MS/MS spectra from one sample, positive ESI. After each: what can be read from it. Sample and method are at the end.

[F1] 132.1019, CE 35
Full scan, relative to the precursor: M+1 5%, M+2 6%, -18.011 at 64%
moderate [5-20%]: 114.0919 [C6H12NO+ (loss of H2O)]. intense [above 20% of base peak]: 100.0761 [C5H10NO+ (loss of CH4O)] / 115.0995 / 132.1020 [precursor].
-> The ion is C6H14NO2+. Confidence 1.00. tR 281 s.

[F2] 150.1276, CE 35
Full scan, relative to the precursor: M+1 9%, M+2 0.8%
faint [below 5%]: 88.0762 / 121.0889 [C8H11N+•] / 132.1020 / 135.1043 [C9H13N+•]. intense [above 20% of base peak]: 150.1277 [precursor].
-> The ion is C10H16N+. Confidence 0.99. tR 285 s.

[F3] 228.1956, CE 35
moderate [5-20%]: 55.0550 [C4H7+] / 111.0807 [C7H11O+] / 133.1014 [C10H13+ (loss of C3H13NO2)]. intense [above 20% of base peak]: 67.0549 [C5H7+] / 69.0706 [C5H9+] / 71.0498 [C4H7O+] / 81.0705 [C6H9+] / 83.0861 [C6H11+] / 95.0497 [C6H7O+] / 95.0860 [C7H11+] / 97.1016 [C7H13+] / 109.1015 [C8H13+] / 141.0005 / 170.0271 / 175.1481 [C13H19+ (loss of 2 H2O + NH3)] / 193.1589 [C13H21O+ (loss of H2O + NH3)] / 219.1345 / 228.1959 [precursor].
-> The ion is C13H26NO2+. Confidence 1.00. tR 300 s.

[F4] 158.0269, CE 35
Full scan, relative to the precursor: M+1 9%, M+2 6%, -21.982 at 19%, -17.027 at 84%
faint [below 5%]: 77.0392 [C6H5+ (loss of H3NO2S)]. moderate [5-20%]: 53.0394 [C4H5+]. intense [above 20% of base peak]: 95.0496 [C6H7O+ (loss of HNOS)] / 105.0451 / 141.0004 [C6H5O2S+ (loss of NH3)].
-> The ion is C6H8NO2S+. Class: Benzene and substituted derivatives. Confidence 1.00. tR 302 s.

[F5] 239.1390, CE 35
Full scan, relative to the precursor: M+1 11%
faint [below 5%]: 110.0603 [C6H8NO+] / 194.1177 [C11H16NO2+ (loss of CH3NO)]. moderate [5-20%]: 56.0503 [C3H6N+] / 148.1121 [C10H14N+ (loss of C2H5NO3)] / 164.1071 [C10H14NO+ (loss of C2H5NO2)] / 165.1386 [C10H17N2+ (loss of C2H2O3)] / 166.1228 [C10H16NO+ (loss of C2H3NO2)] / 176.1069 [C11H14NO+ (loss of CH5NO2)] / 212.1281 [C11H18NO3+ (loss of HCN)]. intense [above 20% of base peak]: 193.1336 [C11H17N2O+ (loss of CH2O2)] / 221.1283 [C12H17N2O2+ (loss of H2O)] / 239.1388 [precursor].
-> The ion is C12H19N2O3+. Class: Carboxylic acids and derivatives. Confidence 0.98. tR 297 s.

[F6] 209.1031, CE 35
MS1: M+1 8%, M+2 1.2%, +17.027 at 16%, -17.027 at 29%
moderate [5-20%]: 87.0446 [C4H7O2+] / 103.0394 / 175.0502 / 209.1033 [precursor]. intense [above 20% of base peak]: 149.0710 [C8H9N2O+ (loss of CH4N2O)] / 192.0767 [C9H10N3O2+ (loss of NH3)].
-> The ion is C9H13N4O2+. Confidence 0.99. tR 291 s.

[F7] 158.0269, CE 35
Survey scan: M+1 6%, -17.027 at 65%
moderate [5-20%]: 53.0394 [C4H5+] / 77.0392 [C6H5+ phenyl]. intense [above 20% of base peak]: 95.0496 [C6H7O+ (loss of HNOS)] / 105.0451 / 141.0004 [C6H5O2S+ (loss of NH3)].
-> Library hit: Benzenesulfonamide; C6H7NO2S; [M+H]+; S(=N)(=O)(O)c1ccccc1. tR 287 s.

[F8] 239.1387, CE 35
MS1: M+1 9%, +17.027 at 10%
faint [below 5%]: 110.0604 [C6H8NO+] / 149.0961 [C10H13O+ (loss of C2H6N2O2)] / 194.1176 [C11H16NO2+ (loss of CH3NO)]. moderate [5-20%]: 56.0503 [C3H6N+] / 148.1120 [C10H14N+ (loss of C2H5NO3)] / 164.1070 [C10H14NO+ (loss of C2H5NO2)] / 165.1386 [C10H17N2+ (loss of C2H2O3)] / 166.1227 [C10H16NO+ (loss of C2H3NO2)] / 176.1070 [C11H14NO+ (loss of CH5NO2)] / 212.1282 [C11H18NO3+ (loss of HCN)]. intense [above 20% of base peak]: 193.1336 [C11H17N2O+ (loss of CH2O2)] / 221.1284 [C12H17N2O2+ (loss of H2O)] / 239.1388 [precursor].
-> The ion is C12H19N2O3+. Confidence 0.98. tR 274 s.

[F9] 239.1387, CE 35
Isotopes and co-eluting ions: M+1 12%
faint [below 5%]: 110.0604 [C6H8NO+] / 149.0961 [C10H13O+ (loss of C2H6N2O2)]. moderate [5-20%]: 56.0503 [C3H6N+] / 148.1122 [C10H14N+ (loss of C2H5NO3)] / 164.1069 [C10H14NO+ (loss of C2H5NO2)] / 165.1388 [C10H17N2+ (loss of C2H2O3)] / 166.1226 [C10H16NO+ (loss of C2H3NO2)] / 176.1069 [C11H14NO+ (loss of CH5NO2)] / 194.1176 [C11H16NO2+ (loss of CH3NO)] / 212.1280 [C11H18NO3+ (loss of HCN)]. intense [above 20% of base peak]: 193.1335 [C11H17N2O+ (loss of CH2O2)] / 221.1285 [C12H17N2O2+ (loss of H2O)] / 239.1388 [precursor].
-> The ion is C12H19N2O3+. Confidence 0.98. tR 286 s.

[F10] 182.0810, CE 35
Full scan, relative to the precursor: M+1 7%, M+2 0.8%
moderate [5-20%]: 59.0499 [C3H7O+] / 96.0449 [C5H6NO+ (loss of C4H6O2)]. intense [above 20% of base peak]: 124.0394 [C6H6NO2+ (loss of C3H6O)] / 182.0812 [precursor].
-> Ion C9H12NO3+, likely [M+H]+ of C9H11NO3; structure open. Confidence 0.91. tR 298 s.
Chance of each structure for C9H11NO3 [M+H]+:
2-methoxyethyl pyridine-2-carboxylate, COCCOC(=O)c1ccccn1: 0.19
3-hydroxypropyl pyridine-2-carboxylate, O=C(OCCCO)c1ccccn1: 0.06
something else: 0.75

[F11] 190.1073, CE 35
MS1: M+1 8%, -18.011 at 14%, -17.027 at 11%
faint [below 5%]: 70.0658 [C4H8N+] / 149.0233. moderate [5-20%]: 60.0533 / 72.0814 [C4H10N+] / 102.0586. intense [above 20% of base peak]: 98.0604 [C5H8NO+ (loss of C3H8O3)] / 116.0708 [C5H10NO2+ (loss of C3H6O2)] / 131.0565 / 190.1090 [precursor].
-> The ion is C8H16NO4+. Confidence 1.00. tR 299 s.

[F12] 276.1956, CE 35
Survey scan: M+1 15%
faint [below 5%]: 259.1691 [C17H23O2+ (loss of NH3)]. moderate [5-20%]: 57.0706 [C4H9+] / 138.0550 [C7H8NO2+] / 161.0961 [C11H13O+] / 177.1273 [C12H17O+ (loss of C5H9NO)] / 217.1585 [C15H21O+ (loss of C2H5NO)] / 220.1332 [C13H18NO2+ (loss of C4H8)] / 233.1898 [C16H25O+ (loss of HNCO)]. intense [above 20% of base peak]: 234.1850 [C15H24NO+ (loss of C2H2O)] / 276.1956 [precursor].
-> The ion is C17H26NO2+. Confidence 0.93. tR 290 s.
Chance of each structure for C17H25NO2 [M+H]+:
CC(C)(C)c1cc(C2CC(=O)N2)cc(C(C)(C)C)c1O (in silico): 0.10
3-(3,5-ditert-butyl-2-hydroxyphenyl)prop-2-enamide, CC(C)(C)c1cc(C=CC(N)=O)c(O)c(C(C)(C)C)c1: 0.03
something else: 0.87

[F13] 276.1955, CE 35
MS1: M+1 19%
faint [below 5%]: 203.1067 [C13H15O2+ (loss of C4H11N)]. moderate [5-20%]: 57.0707 [C4H9+] / 138.0550 [C7H8NO2+] / 161.0961 [C11H13O+] / 177.1274 [C12H17O+ (loss of C5H9NO)] / 217.1587 [C15H21O+ (loss of C2H5NO)] / 220.1332 [C13H18NO2+ (loss of C4H8)] / 233.1898 [C16H25O+ (loss of HNCO)] / 259.1690 [C17H23O2+ (loss of NH3)]. intense [above 20% of base peak]: 234.1850 [C15H24NO+ (loss of C2H2O)] / 276.1956 [precursor].
-> The ion is C17H26NO2+. Confidence 0.93. tR 279 s.
Chance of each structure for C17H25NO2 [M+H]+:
CC(C)(C)c1cc(C2CC(=O)N2)cc(C(C)(C)C)c1O (in silico): 0.10
3-(3,5-ditert-butyl-2-hydroxyphenyl)prop-2-enamide, CC(C)(C)c1cc(C=CC(N)=O)c(O)c(C(C)(C)C)c1: 0.03
something else: 0.87

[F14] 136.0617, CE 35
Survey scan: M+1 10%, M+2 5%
faint [below 5%]: 94.0405 [C4H4N3+ (loss of CH2N2)] / 119.0354 [C5H3N4+ (loss of NH3)]. intense [above 20% of base peak]: 136.0618 [precursor].
-> The ion is C5H6N5+. Confidence 1.00. tR 300 s.

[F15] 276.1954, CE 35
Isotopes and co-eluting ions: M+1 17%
faint [below 5%]: 203.1064 [C13H15O2+ (loss of C4H11N)]. moderate [5-20%]: 57.0706 [C4H9+] / 138.0549 [C7H8NO2+] / 161.0960 [C11H13O+] / 177.1273 [C12H17O+ (loss of C5H9NO)] / 217.1586 [C15H21O+ (loss of C2H5NO)] / 220.1330 [C13H18NO2+ (loss of C4H8)] / 233.1898 [C16H25O+ (loss of HNCO)] / 259.1692 [C17H23O2+ (loss of NH3)]. intense [above 20% of base peak]: 234.1850 [C15H24NO+ (loss of C2H2O)] / 276.1955 [precursor].
-> The ion is C17H26NO2+. Confidence 0.93. tR 301 s.
Chance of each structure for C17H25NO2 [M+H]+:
CC(C)(C)c1cc(C2CC(=O)N2)cc(C(C)(C)C)c1O (in silico): 0.10
3-(3,5-ditert-butyl-2-hydroxyphenyl)prop-2-enamide, CC(C)(C)c1cc(C=CC(N)=O)c(O)c(C(C)(C)C)c1: 0.03
something else: 0.87

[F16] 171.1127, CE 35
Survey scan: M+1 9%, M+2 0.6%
faint [below 5%]: 72.0451 [C3H6NO+ (loss of C5H9NO)]. moderate [5-20%]: 89.0714 [C3H9N2O+ (loss of C5H6O)]. intense [above 20% of base peak]: 125.1074 [C7H13N2+ (loss of CH2O2)] / 171.1127 [precursor].
-> Ion C8H15N2O2+, likely [M+H]+ of C8H14N2O2; structure open. Confidence 0.85. tR 284 s.

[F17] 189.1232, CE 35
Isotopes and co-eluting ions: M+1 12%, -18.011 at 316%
moderate [5-20%]: 69.0456 [C3H5N2+] / 106.9048 / 130.0532 / 130.0594 / 143.1179 [C7H15N2O+ (loss of CH2O2)] / 189.1230 [precursor]. intense [above 20% of base peak]: 72.0815 [C4H10N+] / 86.0970 [C5H12N+] / 118.0865 [C5H12NO2+ (loss of C3H5NO)].
-> Ion C8H17N2O3+, likely [M+H]+ of C8H16N2O3; structure open. Confidence 0.93. tR 288 s.

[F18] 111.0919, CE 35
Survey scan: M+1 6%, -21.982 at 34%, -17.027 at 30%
faint [below 5%]: 70.0406 / 74.0799 / 82.0532. moderate [5-20%]: 70.0658 [C4H8N+ (loss of C2H3N)] / 83.0610 [C4H7N2+ (loss of C2H4)]. intense [above 20% of base peak]: 111.0920 [precursor].
-> The ion is C6H11N2+. Confidence 1.00. tR 290 s.

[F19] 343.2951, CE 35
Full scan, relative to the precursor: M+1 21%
moderate [5-20%]: 215.1612 / 215.1745. intense [above 20% of base peak]: 240.2321 [C15H30NO+].
-> The ion is C19H39N2O3+. Confidence 1.00. tR 282 s.

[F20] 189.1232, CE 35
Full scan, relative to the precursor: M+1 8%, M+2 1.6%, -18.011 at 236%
moderate [5-20%]: 69.0455 [C3H5N2+] / 118.0865 [C5H12NO2+ (loss of C3H5NO)] / 143.1180 [C7H15N2O+ (loss of CH2O2)] / 189.1231 [precursor]. intense [above 20% of base peak]: 72.0815 [C4H10N+] / 86.0970 [C5H12N+].
-> Ion C8H17N2O3+, likely [M+H]+ of C8H16N2O3; structure open. Class: Carboxylic acids and derivatives. Confidence 0.93. tR 277 s.

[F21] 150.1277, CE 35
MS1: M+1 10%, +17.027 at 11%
faint [below 5%]: 88.0762 / 121.0887 [C8H11N+•] / 132.1019 / 135.1043 [C9H13N+•]. intense [above 20% of base peak]: 150.1277 [precursor].
-> The ion is C10H16N+. Confidence 0.99. tR 296 s.

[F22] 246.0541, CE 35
faint [below 5%]: 59.0610 [C2H7N2+] / 72.0813 [C4H10N+] / 88.0397 [C3H6NO2+] / 94.0294 [C5H4NO+] / 109.0762 [C6H9N2+] / 133.0609 [C4H9N2O3+] / 188.0920 / 218.9102 / 237.8655. moderate [5-20%]: 86.0968 [C5H12N+] / 97.0763 [C5H9N2+] / 111.0555 [C5H7N2O+] / 152.0818 [C7H10N3O+ (loss of CH2O3S)] / 221.8864. intense [above 20% of base peak]: 95.0609 [C5H7N2+] / 138.1027 [C7H12N3+] / 200.0489 [C7H10N3O2S+ (loss of CH2O2)] / 246.0542 [precursor].
-> Tentative composition C8H12N3O4S+. Confidence 0.51. tR 282 s.

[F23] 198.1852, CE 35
faint [below 5%]: 54.9557 / 60.0136 / 69.0705 [C5H9+] / 83.0861 [C6H11+] / 89.9647 / 91.8938 / 95.0607 / 97.0648 [C6H9O+] / 97.1017 [C7H13+] / 111.0805 [C7H11O+ (loss of C5H13N)] / 150.9384 / 152.2004 / 180.1016. moderate [5-20%]: 100.1126 [C6H14N+ (loss of C6H10O)] / 118.1228 [C6H16NO+ (loss of C6H8)]. intense [above 20% of base peak]: 198.1853 [precursor].
-> The ion is C12H24NO+. Confidence 0.99. tR 293 s.

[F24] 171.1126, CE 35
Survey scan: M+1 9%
faint [below 5%]: 72.0450 [C3H6NO+ (loss of C5H9NO)]. moderate [5-20%]: 89.0714 [C3H9N2O+ (loss of C5H6O)]. intense [above 20% of base peak]: 125.1074 [C7H13N2+ (loss of CH2O2)] / 171.1127 [precursor].
-> Ion C8H15N2O2+, likely [M+H]+ of C8H14N2O2; structure open. Confidence 0.85. tR 296 s.

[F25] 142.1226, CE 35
intense [above 20% of base peak]: 61.8904 / 83.0861 [C6H11+ (loss of C2H5NO)] / 96.0530 / 97.1018 [C7H13+ (loss of CH3NO)] / 113.0906 / 114.0917 [C6H12NO+ (loss of C2H4)] / 118.9906 / 125.0963 [C8H13O+ (loss of NH3)] / 142.1228 [precursor].
-> The ion is C8H16NO+. Confidence 0.95. tR 290 s.
Chance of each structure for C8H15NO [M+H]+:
3,4,5,5-tetramethylpyrrolidin-2-one, CC1C(=O)NC(C)(C)C1C: 0.09
5-ethyl-4,5-dimethylpyrrolidin-2-one, CCC1(C)NC(=O)CC1C: 0.05
something else: 0.86

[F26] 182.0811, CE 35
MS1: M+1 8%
moderate [5-20%]: 59.0499 [C3H7O+] / 96.0448 [C5H6NO+ (loss of C4H6O2)]. intense [above 20% of base peak]: 124.0394 [C6H6NO2+ (loss of C3H6O)] / 182.0811 [precursor].
-> Ion C9H12NO3+, likely [M+H]+ of C9H11NO3; structure open. Confidence 0.91. tR 287 s.
Chance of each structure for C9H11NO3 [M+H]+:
2-methoxyethyl pyridine-2-carboxylate, COCCOC(=O)c1ccccn1: 0.19
3-hydroxypropyl pyridine-2-carboxylate, O=C(OCCCO)c1ccccn1: 0.06
something else: 0.75

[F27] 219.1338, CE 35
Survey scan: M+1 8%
moderate [5-20%]: 120.0658 [C4H10NO3+ (loss of C5H9NO)] / 173.1285 [C8H17N2O2+ (loss of CH2O2)] / 201.1233 [C9H17N2O3+ (loss of H2O)] / 219.1339 [precursor]. intense [above 20% of base peak]: 60.0452 [C2H6NO+] / 72.0815 [C4H10N+] / 86.0970 [C5H12N+] / 132.1020 [C6H14NO2+ (loss of C3H5NO2)].
-> Ion C9H19N2O4+, likely [M+H]+ of C9H18N2O4; structure open. Confidence 0.99. tR 280 s.

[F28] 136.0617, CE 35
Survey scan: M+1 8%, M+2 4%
faint [below 5%]: 94.0404 [C4H4N3+ (loss of CH2N2)] / 119.0355 [C5H3N4+ (loss of NH3)]. intense [above 20% of base peak]: 136.0618 [precursor].
-> The ion is C5H6N5+. Confidence 1.00. tR 289 s.

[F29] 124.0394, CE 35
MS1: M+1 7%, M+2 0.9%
faint [below 5%]: 80.0501 [C5H6N+ (loss of CO2)] / 96.0449 [C5H6NO+ (loss of CO)]. intense [above 20% of base peak]: 124.0395 [precursor].
-> Ion C6H6NO2+, likely [M+H]+ of C6H5NO2; structure open. Confidence 0.98. tR 275 s.
Chance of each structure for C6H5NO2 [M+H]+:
nicotinic acid, O=C(O)c1cccnc1: 0.32
Isonicotinic acid, O=C(O)c1ccncc1: 0.18
something else: 0.50

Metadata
MS platform: Q Exactive
This injection: treatment: 13C7,15N-labelled homarine; setting: Puget Sound seawater, 8 m depth, summer; dose: 90 nM; time: 48 hours; latitude and longitude as deposited: 48.15 N, 123.01 W; material: marine particulate matter on filter; method: HILIC positive mode DDA
Title: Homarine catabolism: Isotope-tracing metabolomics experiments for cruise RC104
